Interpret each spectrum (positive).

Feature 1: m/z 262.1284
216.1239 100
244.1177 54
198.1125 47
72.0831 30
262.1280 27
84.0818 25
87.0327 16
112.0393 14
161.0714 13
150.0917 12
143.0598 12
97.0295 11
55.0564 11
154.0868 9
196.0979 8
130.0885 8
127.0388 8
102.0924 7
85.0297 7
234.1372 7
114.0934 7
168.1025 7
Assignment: Composition C11H20NO6+; not identified further. Retention 1.4 min.
Structure candidates for C11H21NO7 [M+H-H2O]+, most likely first: N-(1-Deoxy-1-fructosyl)valine, CC(C)C(NCC1(O)OC(CO)C(O)C1O)C(=O)O 0.15; CC(C)C(NCC(=O)C(O)C(O)C(O)CO)C(=O)O 0.10; N-(1-deoxy-fructopyranos-1-yl)-valine betaine, CC(C)C(NCC1(O)OCC(O)C(O)C1O)C(=O)O 0.04; other 0.71
Peak assignments: 84.0818 C5H10N+; 97.0295 C5H5O2+; 102.0924 C5H12NO+; 112.0393 C5H6NO2+; 127.0388 C6H7O3+; 150.0917 C9H12NO+; 154.0868 C8H12NO2+; 168.1025 C9H14NO2+; 196.0979 C10H14NO3+; 198.1125 C10H16NO3+; 216.1239 C10H18NO4+; 244.1177 C11H18NO5+; 262.1280 C11H20NO6+ (precursor)

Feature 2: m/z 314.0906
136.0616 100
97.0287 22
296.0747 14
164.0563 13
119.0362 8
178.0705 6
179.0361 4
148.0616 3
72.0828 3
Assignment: Neutral formula C11H15N5O4S ([M+H]+); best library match 5'-Deoxy-5'-(methylsulfinyl)adenosine, SMILES CS(=O)CC1OC(n2cnc3c(N)ncnc32)C(O)C1O. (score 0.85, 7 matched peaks). Retention 1.4 min.
Peak assignments: 97.0287 C5H5O2+; 119.0362 C5H3N4+; 164.0563 C6H6N5O+

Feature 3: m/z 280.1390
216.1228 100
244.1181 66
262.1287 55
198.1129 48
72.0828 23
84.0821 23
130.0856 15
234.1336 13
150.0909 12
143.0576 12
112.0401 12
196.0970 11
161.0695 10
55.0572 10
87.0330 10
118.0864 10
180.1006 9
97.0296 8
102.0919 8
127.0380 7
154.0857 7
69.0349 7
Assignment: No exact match. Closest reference: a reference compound, CC(C)(C)C(N)C(=O)OCC(=O)C(O)C(O)C(O)CO ([M+H]+ 294.1547), shifted by -14.0157 (-CH2). Ion C11H22NO7+, neutral C11H21NO7. Likely change: one CH2 fewer (demethylated form or lower homolog). The formula is firmer than the structure. Retention 1.4 min.
Peak assignments: 102.0919 C5H12NO+; 118.0864 C5H12NO2+; 130.0856 C6H12NO2+; 150.0909 C9H12NO+; 154.0857 C8H12NO2+; 196.0970 C10H14NO3+; 198.1129 C10H16NO3+; 216.1228 C10H18NO4+; 234.1336 C10H20NO5+; 244.1181 C11H18NO5+; 262.1287 C11H20NO6+

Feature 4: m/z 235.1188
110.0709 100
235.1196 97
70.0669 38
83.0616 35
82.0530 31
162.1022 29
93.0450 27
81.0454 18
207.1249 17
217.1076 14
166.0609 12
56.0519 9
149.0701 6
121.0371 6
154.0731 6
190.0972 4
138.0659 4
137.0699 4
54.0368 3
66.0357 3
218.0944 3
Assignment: [M+H]+ of Cyclo(his-pro) (C11H14N4O2); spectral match. O=C1NC(Cc2cnc[nH]2)C(=O)N2CCCC12 Isomers are not excluded. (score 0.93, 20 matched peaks). Retention 1.4 min.
Peak assignments: 81.0454 C4H5N2+; 93.0450 C5H5N2+; 110.0709 C5H8N3+; 138.0659 C6H8N3O+; 162.1022 C9H12N3+; 166.0609 C7H8N3O2+; 190.0972 C10H12N3O+; 207.1249 C10H15N4O+; 217.1076 C11H13N4O+; 235.1196 C11H15N4O2+ (precursor)

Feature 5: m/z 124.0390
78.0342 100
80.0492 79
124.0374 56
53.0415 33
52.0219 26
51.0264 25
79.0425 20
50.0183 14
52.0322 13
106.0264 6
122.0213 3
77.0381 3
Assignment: [M+H]+ of nicotinic acid (C6H5NO2); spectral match. O=C(O)c1cccnc1. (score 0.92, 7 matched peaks). Retention 1.4 min.
Peak assignments: 78.0342 C5H4N+; 79.0425 C5H5N+•; 80.0492 C5H6N+

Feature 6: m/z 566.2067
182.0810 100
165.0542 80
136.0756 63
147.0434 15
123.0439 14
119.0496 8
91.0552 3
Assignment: Level 4: C23H36NO15+. Retention 1.4 min.
Peak assignments: 119.0496 C8H7O+; 123.0439 C7H7O2+; 147.0434 C9H7O2+; 165.0542 C9H9O3+; 182.0810 C9H12NO3+

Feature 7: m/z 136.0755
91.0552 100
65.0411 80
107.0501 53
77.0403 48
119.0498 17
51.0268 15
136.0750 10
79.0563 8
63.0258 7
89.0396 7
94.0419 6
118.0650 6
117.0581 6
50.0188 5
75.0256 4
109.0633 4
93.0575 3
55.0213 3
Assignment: Composition C8H10NO+; not identified further. May be an in-source fragment. Retention 1.5 min.
Peak assignments: 89.0396 C7H5+; 91.0552 C7H7+; 107.0501 C7H7O+; 118.0650 C8H8N+; 119.0498 C8H7O+; 136.0750 C8H10NO+ (precursor)

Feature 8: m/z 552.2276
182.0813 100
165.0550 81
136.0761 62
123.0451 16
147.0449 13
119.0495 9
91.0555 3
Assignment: Precursor ion composition C23H38NO14+; no structure assigned. Retention 1.5 min.
Peak assignments: 119.0495 C8H7O+; 123.0451 C7H7O2+; 147.0449 C9H7O2+; 165.0550 C9H9O3+; 182.0813 C9H12NO3+

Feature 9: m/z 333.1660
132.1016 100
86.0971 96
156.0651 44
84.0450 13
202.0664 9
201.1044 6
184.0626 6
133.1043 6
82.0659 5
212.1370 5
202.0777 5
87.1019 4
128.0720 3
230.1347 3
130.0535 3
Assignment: Ion C14H25N2O7+, likely [M+H]+ of C14H24N2O7; structure open. Retention 1.6 min.
Peak assignments: 82.0659 C5H8N+; 84.0450 C4H6NO+; 86.0971 C5H12N+; 132.1016 C6H14NO2+; 156.0651 C7H10NO3+

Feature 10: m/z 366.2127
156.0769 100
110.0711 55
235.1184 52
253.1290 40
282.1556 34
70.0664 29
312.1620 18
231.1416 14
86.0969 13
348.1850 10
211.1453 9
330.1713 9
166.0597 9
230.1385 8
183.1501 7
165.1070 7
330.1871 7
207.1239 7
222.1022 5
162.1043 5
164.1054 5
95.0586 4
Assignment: Ion C17H28N5O4+, likely [M+H]+ of C17H27N5O4; structure open. Retention 1.6 min.
Structure candidates for C17H27N5O4 [M+H]+, most likely first: CC(C)CC(N)C(=O)N1CCCC1C(=O)NC(Cc1cnc[nH]1)C(=O)O 0.49; CCC(C)C(N)C(=O)N1CCCC1C(=O)NC(Cc1cnc[nH]1)C(=O)O 0.06; other 0.45
Peak assignments: 86.0969 C5H12N+; 110.0711 C5H8N3+; 156.0769 C6H10N3O2+; 183.1501 C10H19N2O+; 207.1239 C10H15N4O+; 211.1453 C11H19N2O2+; 222.1022 C14H12N3+; 230.1385 C11H20NO4+; 235.1184 C11H15N4O2+; 253.1290 C11H17N4O3+; 282.1556 C12H20N5O3+

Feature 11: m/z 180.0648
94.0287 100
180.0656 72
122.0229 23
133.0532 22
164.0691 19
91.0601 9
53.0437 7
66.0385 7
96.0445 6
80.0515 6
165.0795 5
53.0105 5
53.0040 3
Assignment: Ion C9H10NO3+, likely [M+H]+ of C9H9NO3; structure open. Retention 1.7 min.
Peak assignments: 94.0287 C5H4NO+; 96.0445 C5H6NO+; 122.0229 C6H4NO2+; 133.0532 C8H7NO+•; 180.0656 C9H10NO3+ (precursor)

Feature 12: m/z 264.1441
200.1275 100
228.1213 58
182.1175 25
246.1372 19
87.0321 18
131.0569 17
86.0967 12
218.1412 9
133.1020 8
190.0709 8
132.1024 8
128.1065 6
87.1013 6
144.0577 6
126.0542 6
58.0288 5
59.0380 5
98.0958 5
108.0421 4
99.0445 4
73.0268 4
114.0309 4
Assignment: Ion C11H22NO6+, likely [M+H]+ of C11H21NO6; structure open. Retention 1.7 min.
Structure candidates for C11H21NO6 [M+H]+, most likely first: CC(C)CC(NCC(=O)C(O)C(O)CO)C(=O)O 0.19; CC(C)CC(NCC1(O)OCC(O)C1O)C(=O)O (in silico) 0.06; other 0.75
Peak assignments: 58.0288 C2H4NO+; 86.0967 C5H12N+; 98.0958 C6H12N+; 99.0445 C5H7O2+; 128.1065 C7H14NO+; 132.1024 C6H14NO2+; 133.1020 C10H13+; 182.1175 C10H16NO2+; 190.0709 C7H12NO5+; 200.1275 C10H18NO3+

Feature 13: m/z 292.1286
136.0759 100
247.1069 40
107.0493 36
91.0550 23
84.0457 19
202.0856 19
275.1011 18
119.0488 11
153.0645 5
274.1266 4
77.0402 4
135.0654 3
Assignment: Best ion formula, uncertain: C14H18N3O4+. Class: Carboxylic acids and derivatives. Retention 1.7 min.
Peak assignments: 91.0550 C7H7+; 107.0493 C7H7O+; 119.0488 C8H7O+; 136.0759 C8H10NO+; 202.0856 C12H12NO2+; 247.1069 C13H15N2O3+

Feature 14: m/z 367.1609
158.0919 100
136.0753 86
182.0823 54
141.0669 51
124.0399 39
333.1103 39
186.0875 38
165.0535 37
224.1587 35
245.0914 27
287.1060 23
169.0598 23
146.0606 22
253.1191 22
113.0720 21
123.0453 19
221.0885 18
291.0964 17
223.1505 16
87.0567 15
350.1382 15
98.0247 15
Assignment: Ion C16H23N4O6+, likely [M+H]+ of C16H22N4O6; structure open. Retention 1.8 min.
Structure candidates for C16H22N4O6 [M+H]+, most likely first: Asn-Ala-Tyr, CC(NC(=O)C(N)CC(N)=O)C(=O)NC(Cc1ccc(O)cc1)C(=O)O 0.47; other 0.53
Peak assignments: 98.0247 C4H4NO2+; 113.0720 C5H9N2O+; 124.0399 C6H6NO2+; 136.0753 C8H10NO+; 141.0669 C6H9N2O2+; 146.0606 C9H8NO+; 158.0919 C6H12N3O2+; 165.0535 C7H7N3O2+•; 182.0823 C9H12NO3+; 186.0875 C7H12N3O3+; 221.0885 C6H13N4O5+; 245.0914 C13H13N2O3+; 253.1191 C12H17N2O4+

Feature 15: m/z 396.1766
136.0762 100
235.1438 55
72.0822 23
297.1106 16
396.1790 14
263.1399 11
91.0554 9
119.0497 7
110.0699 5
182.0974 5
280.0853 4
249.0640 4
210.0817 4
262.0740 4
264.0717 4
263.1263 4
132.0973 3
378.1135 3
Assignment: Ion C18H26N3O7+, likely [M+H]+ of C18H25N3O7; structure open. Retention 1.8 min.
Structure candidates for C18H25N3O7 [M+H]+, most likely first: Tyr-Val-Asp, CC(C)C(NC(=O)C(N)Cc1ccc(O)cc1)C(=O)NC(CC(=O)O)C(=O)O 0.44; other 0.56
Peak assignments: 91.0554 C7H7+; 119.0497 C8H7O+; 136.0762 C8H10NO+; 182.0974 C13H12N+; 235.1438 C13H19N2O2+; 263.1399 C14H19N2O3+; 297.1106 C16H15N3O3+•; 396.1790 C18H26N3O7+ (precursor)

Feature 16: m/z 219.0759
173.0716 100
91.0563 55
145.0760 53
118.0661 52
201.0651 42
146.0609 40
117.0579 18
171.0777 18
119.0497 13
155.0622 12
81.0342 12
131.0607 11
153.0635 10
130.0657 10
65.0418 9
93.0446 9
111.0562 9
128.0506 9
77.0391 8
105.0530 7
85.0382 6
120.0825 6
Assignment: Ion C11H11N2O3+, likely [M+H]+ of C11H10N2O3; structure open. Retention 1.8 min.
Peak assignments: 77.0391 C6H5+; 81.0342 C5H5O+; 93.0446 C5H5N2+; 111.0562 C5H7N2O+; 117.0579 C8H7N+•; 118.0661 C8H8N+; 119.0497 C8H7O+; 128.0506 C9H6N+; 130.0657 C9H8N+; 131.0607 C8H7N2+; 145.0760 C9H9N2+; 146.0609 C9H8NO+; 173.0716 C10H9N2O+; 201.0651 C11H9N2O2+

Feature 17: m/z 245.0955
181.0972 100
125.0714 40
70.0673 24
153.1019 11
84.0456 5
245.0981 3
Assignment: Composition C10H17N2O3S+; not identified further. Retention 1.8 min.
Peak assignments: 125.0714 C6H9N2O+; 153.1019 C8H13N2O+; 181.0972 C9H13N2O2+; 245.0981 C10H17N2O3S+ (precursor)

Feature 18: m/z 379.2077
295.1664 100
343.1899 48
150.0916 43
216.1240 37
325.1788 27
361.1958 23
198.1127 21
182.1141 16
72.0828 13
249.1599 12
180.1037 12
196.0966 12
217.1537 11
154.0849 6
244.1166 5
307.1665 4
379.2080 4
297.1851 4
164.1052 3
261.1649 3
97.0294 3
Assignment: Ion C16H31N2O8+, likely [M+H]+ of C16H30N2O8; structure open. Retention 1.8 min.
Structure candidates for C16H30N2O8 [M+H]+, most likely first: CC(C)C(NC(=O)C(NCC(=O)C(O)C(O)C(O)CO)C(C)C)C(=O)O (in silico) 0.15; CC(C)C(NC(=O)C(NCC1(O)OCC(O)C(O)C1O)C(C)C)C(=O)O (in silico) 0.04; other 0.81
Peak assignments: 150.0916 C9H12NO+; 196.0966 C10H14NO3+; 198.1127 C10H16NO3+; 216.1240 C10H18NO4+; 249.1599 C14H21N2O2+; 295.1664 C15H23N2O4+; 307.1665 C16H23N2O4+; 361.1958 C16H29N2O7+; 379.2080 C16H31N2O8+ (precursor)

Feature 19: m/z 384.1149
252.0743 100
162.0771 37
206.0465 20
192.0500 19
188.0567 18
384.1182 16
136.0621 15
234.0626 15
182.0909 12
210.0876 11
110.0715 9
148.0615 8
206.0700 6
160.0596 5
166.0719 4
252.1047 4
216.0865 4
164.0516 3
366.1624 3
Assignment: Formula C14H17N5O8, ion [M+H]+. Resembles S-N6-succinyladenosine (O=C(O)CC(Nc1ncnc2c1ncn2C1OC(CO)C(O)C1O)C(=O)O) but not peak for peak; possibly an isomer. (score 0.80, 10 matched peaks). Retention 1.8 min.
Peak assignments: 136.0621 C5H6N5+; 192.0500 C6H10NO6+; 234.0626 C9H8N5O3+; 384.1182 C14H18N5O8+ (precursor)

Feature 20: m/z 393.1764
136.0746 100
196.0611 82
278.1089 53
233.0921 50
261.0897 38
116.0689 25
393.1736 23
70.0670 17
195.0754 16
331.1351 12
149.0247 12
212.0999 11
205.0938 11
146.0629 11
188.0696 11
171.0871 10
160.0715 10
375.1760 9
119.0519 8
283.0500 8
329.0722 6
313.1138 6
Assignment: Ion C18H25N4O6+, likely [M+H]+ of C18H24N4O6; structure open. Retention 1.8 min.
Structure candidates for C18H24N4O6 [M+H]+, most likely first: Tyr-Asn-Pro, NC(=O)CC(NC(=O)C(N)Cc1ccc(O)cc1)C(=O)N1CCCC1C(=O)O 0.50; other 0.50
Peak assignments: 136.0746 C6H8N4+•; 160.0715 C5H10N3O3+; 171.0871 C6H11N4O2+; 188.0696 C9H8N4O+•; 196.0611 C9H10NO4+; 205.0938 C6H13N4O4+; 233.0921 C12H13N2O3+; 261.0897 C16H11N3O+•; 313.1138 C12H17N4O6+; 393.1736 C18H25N4O6+ (precursor)

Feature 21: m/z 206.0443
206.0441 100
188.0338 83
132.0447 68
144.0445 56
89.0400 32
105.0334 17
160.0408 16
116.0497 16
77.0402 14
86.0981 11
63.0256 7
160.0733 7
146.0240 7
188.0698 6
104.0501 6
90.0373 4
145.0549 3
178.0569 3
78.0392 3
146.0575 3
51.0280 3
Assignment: Ion C10H8NO4+, likely [M+H]+ of C10H7NO4; structure open. Retention 1.8 min.
Peak assignments: 104.0501 C7H6N+; 105.0334 C7H5O+; 116.0497 C8H6N+; 132.0447 C8H6NO+; 144.0445 C9H6NO+; 188.0338 C10H6NO3+; 206.0441 C10H8NO4+ (precursor)

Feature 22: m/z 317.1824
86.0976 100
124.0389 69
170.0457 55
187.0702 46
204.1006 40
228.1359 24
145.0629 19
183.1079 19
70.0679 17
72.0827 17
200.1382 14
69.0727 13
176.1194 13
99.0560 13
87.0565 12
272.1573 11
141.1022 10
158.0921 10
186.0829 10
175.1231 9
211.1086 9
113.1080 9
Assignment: Ion C13H25N4O5+, likely [M+H]+ of C13H24N4O5; structure open. Retention 1.8 min.
Structure candidates for C13H24N4O5 [M+H]+, most likely first: Leu-Asn-Ala, CC(C)CC(N)C(=O)NC(CC(N)=O)C(=O)NC(C)C(=O)O 0.30; Ile-Asn-Ala, CCC(C)C(N)C(=O)NC(CC(N)=O)C(=O)NC(C)C(=O)O 0.13; other 0.57
Peak assignments: 86.0976 C5H12N+; 99.0560 C4H7N2O+; 113.1080 C6H13N2+; 124.0389 C6H6NO2+; 141.1022 C7H13N2O+; 145.0629 C8H7N3+•; 158.0921 C6H12N3O2+; 170.0457 C7H8NO4+; 175.1231 C11H15N2+; 176.1194 C10H14N3+; 211.1086 C10H15N2O3+

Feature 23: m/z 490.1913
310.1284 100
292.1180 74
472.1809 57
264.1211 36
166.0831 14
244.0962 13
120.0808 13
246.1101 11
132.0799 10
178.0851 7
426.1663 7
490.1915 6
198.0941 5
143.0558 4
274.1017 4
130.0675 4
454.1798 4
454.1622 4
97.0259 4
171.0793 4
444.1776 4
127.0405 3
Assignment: Ion C21H32NO12+, likely [M+H]+ of C21H31NO12; structure open. Retention 1.8 min.
Structure candidates for C21H31NO12 [M+H]+, most likely first: O=C(O)C(Cc1ccccc1)NCC1(O)OCC(O)C(OC2OC(CO)C(O)C(O)C2O)C1O 0.24; O=C(O)C(Cc1ccccc1)NCC1(O)OC(CO)C(OC2OC(CO)C(O)C(O)C2O)C1O (in silico) 0.06; other 0.70
Peak assignments: 120.0808 C8H10N+; 244.0962 C14H14NO3+; 292.1180 C15H18NO5+; 310.1284 C15H20NO6+; 472.1809 C21H30NO11+; 490.1915 C21H32NO12+ (precursor)

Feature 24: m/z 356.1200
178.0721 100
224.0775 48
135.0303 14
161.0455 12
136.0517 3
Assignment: Ion C13H18N5O7+, likely [M+H]+ of C13H17N5O7; structure open. Retention 1.8 min.
Structure candidates for C13H17N5O7 [M+H]+, most likely first: CC(Nc1nc(O)c2ncn(C3OC(CO)C(O)C3O)c2n1)C(=O)O 0.41; CC(C(=O)O)C12N=CN(C3OC(CO)C(O)C3O)C1=NC(=N)NC2=O 0.04; other 0.55
Peak assignments: 135.0303 C5H3N4O+

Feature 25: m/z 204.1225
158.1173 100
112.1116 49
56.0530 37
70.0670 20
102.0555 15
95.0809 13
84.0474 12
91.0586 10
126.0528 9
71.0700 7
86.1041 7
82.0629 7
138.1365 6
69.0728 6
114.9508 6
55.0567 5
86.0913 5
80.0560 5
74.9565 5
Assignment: Composition C9H18NO4+; not identified further. Retention 1.8 min.
Peak assignments: 102.0555 C4H8NO2+; 112.1116 C7H14N+; 158.1173 C8H16NO2+

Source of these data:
Source given for the study: vinegar
Acquired on: Agilent 5977B,  TripleTOF5600
Material: commercial vinegar
Title: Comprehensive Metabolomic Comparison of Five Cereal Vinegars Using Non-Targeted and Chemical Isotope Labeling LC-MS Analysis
Tags: GC-MS, LC-MS
Repository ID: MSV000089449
